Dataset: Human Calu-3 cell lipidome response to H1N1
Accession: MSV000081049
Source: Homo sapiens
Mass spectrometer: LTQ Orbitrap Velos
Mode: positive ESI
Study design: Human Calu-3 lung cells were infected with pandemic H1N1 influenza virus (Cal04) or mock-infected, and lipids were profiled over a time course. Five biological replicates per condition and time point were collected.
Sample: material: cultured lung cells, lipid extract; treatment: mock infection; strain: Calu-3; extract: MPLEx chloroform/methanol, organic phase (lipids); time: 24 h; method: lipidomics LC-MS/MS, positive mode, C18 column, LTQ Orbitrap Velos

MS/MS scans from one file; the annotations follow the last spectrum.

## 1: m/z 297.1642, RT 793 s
Tall: 91.0544 [C7H7+], 205.1010 [C16H13+ loss of C7H8]. Medium: 129.0700 [C10H9+ loss of C13H12], 167.0855 [C13H11+ loss of C10H10], 181.1010 [C14H13+ loss of C9H8], 193.1011 [C15H13+ loss of C8H8], 219.1166 [C17H15+ loss of C6H6], 297.1642 [C23H21+ (precursor)]. Short: 105.0699 [C8H9+ loss of C15H12], 115.0542, 117.0699, 141.0698, 178.0771, 179.0856, 191.0849, 206.1093, 279.2319.
## 2: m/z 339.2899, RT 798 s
Tall: 105.0335 [C7H5O+], 339.2891 [C21H39O3+ (precursor)]. Medium: 95.0856 [C7H11+], 97.1013 [C7H13+], 109.1012 [C8H13+], 121.1011 [C9H13+], 135.1168 [C10H15+], 149.1322 [C11H17+ loss of C10H22O3]. Short: 91.0543 [C7H7+], 93.0699 [C7H9+], 97.0649 [C6H9O+], 107.0856 [C8H11+], 111.0804 [C7H11O+], 111.1169 [C8H15+], 123.1167 [C9H15+], 125.0959 [C8H13O+], 151.1479 [C11H19+ loss of C10H20O3], 163.1478 [C12H19+ loss of C9H20O3], 165.0304, 191.1791 [C14H23+ loss of C7H16O3], 215.0856, 217.1012, 219.1162, 247.2423 [C18H31+ loss of C3H8O3], 265.2518 [C18H33O+ loss of C3H6O2], 321.1275, 321.2084, 321.2772.
## 3: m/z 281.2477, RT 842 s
Tall: 281.2466 [C18H33O2+ (precursor)]. Medium: 95.0856 [C7H11+ loss of C11H22O2], 97.1013 [C7H13+ loss of C11H20O2], 105.0336, 107.0857 [C8H11+ loss of C10H22O2], 109.1012 [C8H13+ loss of C10H20O2], 111.1169 [C8H15+ loss of C10H18O2], 121.1010 [C9H13+ loss of C9H20O2], 123.1167 [C9H15+ loss of C9H18O2], 133.1012 [C10H13+ loss of C8H20O2], 135.1165 [C10H15+ loss of C8H18O2], 137.1326 [C10H17+ loss of C8H16O2], 147.1166 [C11H15+ loss of C7H18O2], 149.1325 [C11H17+ loss of C7H16O2], 151.1115 [C10H15O+ loss of C8H18O], 161.0597, 163.1483 [C12H19+ loss of C6H14O2], 175.1480, 245.2258 [C18H29+ loss of 2 H2O], 263.2366 [C18H31O+ loss of H2O]. Short: 125.0959 [C8H13O+ loss of C10H20O], 137.0964 [C9H13O+ loss of C9H20O], 151.1479 [C11H19+ loss of C7H14O2], 155.1430 [C10H19O+ loss of C8H14O], 161.1316, 165.1269 [C11H17O+ loss of C7H16O], 193.1585 [C13H21O+ loss of C5H12O], 235.2418 [C17H31+ loss of CH2O2].

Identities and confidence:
1 (297.1642): The ion is C23H21+.
2 (339.2899): The ion is C21H39O3+. Estimated probability 0.99.
3 (281.2477): The ion is C18H33O2+. Estimated probability 1.00.
